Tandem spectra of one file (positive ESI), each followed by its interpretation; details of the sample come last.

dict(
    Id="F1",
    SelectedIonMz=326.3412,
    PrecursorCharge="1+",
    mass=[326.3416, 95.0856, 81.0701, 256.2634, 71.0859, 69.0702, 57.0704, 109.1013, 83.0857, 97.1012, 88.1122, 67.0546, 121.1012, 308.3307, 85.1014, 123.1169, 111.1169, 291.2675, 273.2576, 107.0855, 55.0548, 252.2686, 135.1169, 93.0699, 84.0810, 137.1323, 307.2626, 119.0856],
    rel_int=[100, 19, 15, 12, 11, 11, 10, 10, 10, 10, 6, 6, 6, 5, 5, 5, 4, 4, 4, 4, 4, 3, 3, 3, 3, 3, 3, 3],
    label=["C21H44NO+ precursor", "C7H11+", "C6H9+", "C16H34NO+", "C5H11+", "C5H9+", "C4H9+", "C8H13+", "C6H11+", "C7H13+", "C5H14N+", "C5H7+", "", "C21H42N+", "C6H13+", "C9H15+", "C8H15+", "", "", "C8H11+", "C4H7+", "C17H34N+", "C10H15+", "C7H9+", "C5H10N+", "C10H17+", "", ""]
)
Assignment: Ion formula probably C21H44NO+. (p = 0.63). Retention time: 5.6 min.

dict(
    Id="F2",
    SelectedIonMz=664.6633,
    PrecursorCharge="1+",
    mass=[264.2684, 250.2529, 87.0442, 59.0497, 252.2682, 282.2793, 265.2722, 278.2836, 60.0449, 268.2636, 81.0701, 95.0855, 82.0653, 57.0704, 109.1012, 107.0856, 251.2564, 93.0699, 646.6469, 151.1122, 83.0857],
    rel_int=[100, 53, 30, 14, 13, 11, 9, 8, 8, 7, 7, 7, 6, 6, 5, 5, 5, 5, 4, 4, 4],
    label=["C18H34N+", "C17H32N+", "C4H7O2+", "C3H7O+", "C17H34N+", "C18H36NO+", "", "C19H36N+", "C2H6NO+", "C17H34NO+", "C6H9+", "C7H11+", "C5H8N+", "C4H9+", "C8H13+", "C8H11+", "", "C7H9+", "C43H84NO2+", "C10H15O+", "C6H11+"]
)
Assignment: Fragments are those of a ceramide. Mass fits Cer 43:1;O2, C43H85NO3, as [M+H]+. Retention time: 6.4 min.

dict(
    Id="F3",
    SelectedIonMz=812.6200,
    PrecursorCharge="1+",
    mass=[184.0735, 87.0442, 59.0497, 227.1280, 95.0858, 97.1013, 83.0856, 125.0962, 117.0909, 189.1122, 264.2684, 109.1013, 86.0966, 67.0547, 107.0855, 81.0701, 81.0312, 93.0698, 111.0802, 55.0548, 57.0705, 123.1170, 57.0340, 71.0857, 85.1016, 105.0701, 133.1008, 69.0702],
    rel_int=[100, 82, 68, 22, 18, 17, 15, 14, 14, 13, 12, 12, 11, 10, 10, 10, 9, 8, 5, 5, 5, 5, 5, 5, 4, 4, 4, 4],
    label=["C5H15NO4P+", "C4H7O2+", "C3H7O+", "C12H19O4+", "C7H11+", "C7H13+", "C6H11+", "", "C6H13O2+", "C9H17O4+", "C18H34N+", "C8H13+", "C5H12N+", "C5H7+", "C8H11+", "C6H9+", "", "C7H9+", "C7H11O+", "C4H7+", "C4H9+", "C9H15+", "C3H5O+", "C5H11+", "C6H13+", "C8H9+", "", "C5H9+"]
)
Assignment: PC 38:3, C46H86NO8P, [M+H]+; phosphatidylcholine by its class-specific fragments. Retention time: 6.6 min.

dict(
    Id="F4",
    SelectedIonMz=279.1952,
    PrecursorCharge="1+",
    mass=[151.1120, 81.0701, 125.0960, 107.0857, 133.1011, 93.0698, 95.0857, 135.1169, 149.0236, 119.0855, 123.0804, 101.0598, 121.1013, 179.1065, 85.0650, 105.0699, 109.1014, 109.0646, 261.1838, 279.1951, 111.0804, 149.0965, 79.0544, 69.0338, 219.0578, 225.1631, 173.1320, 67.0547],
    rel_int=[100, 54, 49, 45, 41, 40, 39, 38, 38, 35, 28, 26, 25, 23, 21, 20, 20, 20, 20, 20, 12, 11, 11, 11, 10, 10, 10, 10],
    label=["C10H15O+", "C6H9+", "", "C8H11+", "", "C7H9+", "C7H11+", "C10H15+", "", "C9H11+", "C8H11O+", "C5H9O2+", "", "C11H15O2+", "C5H9O+", "C8H9+", "C8H13+", "C7H9O+", "C17H25O2+", "C17H27O3+ precursor", "C7H11O+", "C10H13O+", "C6H7+", "", "", "", "C13H17+", ""]
)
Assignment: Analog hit: FA 18:4 | [M+H]+ | delta +1.9793 | +O -CH2. Likely C17H26O3, observed as [M+H]+. Treat the relationship as a lead only. Retention time: 6.8 min.

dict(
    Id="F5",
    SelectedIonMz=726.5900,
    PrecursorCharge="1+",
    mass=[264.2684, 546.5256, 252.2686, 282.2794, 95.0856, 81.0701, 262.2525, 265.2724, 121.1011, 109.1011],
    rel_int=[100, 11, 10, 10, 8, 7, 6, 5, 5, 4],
    label=["C18H34N+", "C36H68NO2+", "C17H34N+", "C18H36NO+", "C7H11+", "C6H9+", "C18H32N+", "", "", "C8H13+"]
)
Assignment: Lipid: HexCer 18:1;O2/18:1 (C42H79NO8, [M+H]+). Retention time: 6.8 min.

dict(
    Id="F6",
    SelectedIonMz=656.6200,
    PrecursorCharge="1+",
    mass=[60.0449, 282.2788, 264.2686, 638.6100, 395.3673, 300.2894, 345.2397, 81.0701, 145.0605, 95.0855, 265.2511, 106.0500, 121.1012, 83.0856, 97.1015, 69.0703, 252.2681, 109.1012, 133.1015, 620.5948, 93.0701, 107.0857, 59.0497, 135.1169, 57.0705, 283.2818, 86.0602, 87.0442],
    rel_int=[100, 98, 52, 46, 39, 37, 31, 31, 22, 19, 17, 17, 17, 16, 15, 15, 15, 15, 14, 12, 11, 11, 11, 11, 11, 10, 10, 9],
    label=["C2H6NO+", "C18H36NO+", "C18H34N+", "C40H80NO4+", "", "C18H38NO2+", "", "C6H9+", "", "C7H11+", "", "C3H8NO3+", "", "C6H11+", "C7H13+", "C5H9+", "C17H34N+", "C8H13+", "", "C40H78NO3+", "C7H9+", "C8H11+", "C3H7O+", "C10H15+", "C4H9+", "", "C4H8NO+", "C4H7O2+"]
)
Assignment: Ion formula C40H82NO5+; adduct and structure open. Class: Sphingolipids. (p = 1.00). Retention time: 7.0 min.

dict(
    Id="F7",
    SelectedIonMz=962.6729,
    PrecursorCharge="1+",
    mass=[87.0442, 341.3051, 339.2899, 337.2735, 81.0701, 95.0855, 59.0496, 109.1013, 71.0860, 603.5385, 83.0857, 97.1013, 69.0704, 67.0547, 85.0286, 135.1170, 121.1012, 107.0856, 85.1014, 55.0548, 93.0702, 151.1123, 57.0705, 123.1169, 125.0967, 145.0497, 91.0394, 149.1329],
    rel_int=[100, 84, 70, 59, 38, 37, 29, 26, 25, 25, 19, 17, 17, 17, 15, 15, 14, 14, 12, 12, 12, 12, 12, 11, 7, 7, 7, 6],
    label=["C4H7O2+", "C21H41O3+", "C21H39O3+", "C21H37O3+", "C6H9+", "C7H11+", "C3H7O+", "C8H13+", "C5H11+", "C39H71O4+", "C6H11+", "C7H13+", "C5H9+", "C5H7+", "C4H5O2+", "C10H15+", "", "C8H11+", "C6H13+", "C4H7+", "C7H9+", "C10H15O+", "C4H9+", "C9H15+", "", "C6H9O4+", "C3H7O3+", "C11H17+"]
)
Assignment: Level 3: DGDG 36:2 | C51H92O15 | [M+NH4]+. Only the total of carbons and double bonds is known. Retention time: 7.1 min.

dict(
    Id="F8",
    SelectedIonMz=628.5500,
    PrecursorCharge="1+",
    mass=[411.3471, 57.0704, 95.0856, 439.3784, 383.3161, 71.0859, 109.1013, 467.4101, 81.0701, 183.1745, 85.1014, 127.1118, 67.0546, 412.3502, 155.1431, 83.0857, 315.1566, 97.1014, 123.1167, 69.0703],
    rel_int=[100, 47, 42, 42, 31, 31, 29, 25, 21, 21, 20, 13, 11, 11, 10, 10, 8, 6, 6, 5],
    label=["C25H47O4+", "C4H9+", "C7H11+", "C27H51O4+", "C23H43O4+", "C5H11+", "C8H13+", "C29H55O4+", "C6H9+", "C12H23O+", "C6H13+", "C8H15O+", "C5H7+", "", "C10H19O+", "C6H11+", "", "C7H13+", "C9H15+", "C5H9+"]
)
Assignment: triacylglycerol; TG 34:0; C37H70O6; [M+NH4]+. Retention time: 7.4 min.

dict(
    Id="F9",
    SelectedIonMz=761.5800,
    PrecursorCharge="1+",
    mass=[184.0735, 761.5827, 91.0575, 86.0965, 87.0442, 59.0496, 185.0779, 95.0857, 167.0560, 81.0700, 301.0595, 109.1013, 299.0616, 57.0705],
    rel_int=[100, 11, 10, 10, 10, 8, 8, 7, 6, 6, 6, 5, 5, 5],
    label=["C5H15NO4P+", "C41H82N2O8P+ precursor", "", "C5H12N+", "C4H7O2+", "C3H7O+", "", "C7H11+", "", "C6H9+", "", "C8H13+", "", "C4H9+"]
)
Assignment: Ion formula C41H82N2O8P+; adduct and structure open. Class: Glycerophospholipids. (p = 0.97). Retention time: 7.6 min.

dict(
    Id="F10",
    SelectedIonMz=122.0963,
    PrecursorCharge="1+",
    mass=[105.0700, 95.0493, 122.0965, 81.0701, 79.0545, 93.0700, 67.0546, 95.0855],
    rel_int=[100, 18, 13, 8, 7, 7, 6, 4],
    label=["C8H9+", "", "C8H12N+ precursor", "C6H9+", "C6H7+", "C7H9+", "C5H7+", "C7H11+"]
)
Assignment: Ion formula C8H12N+; adduct and structure open. Class: Benzene and substituted derivatives. (p = 1.00). Retention time: 8.6 min.

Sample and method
Organism or sample type: Homo sapiens
Instrument: Q Exactive
Material: vagina
Clinical group: healthy
Method: C18 positive ESI, Q Exactive
Extract: ethanol-water (9:1)
Title: Amerindians UrbanizationGradient
MassIVE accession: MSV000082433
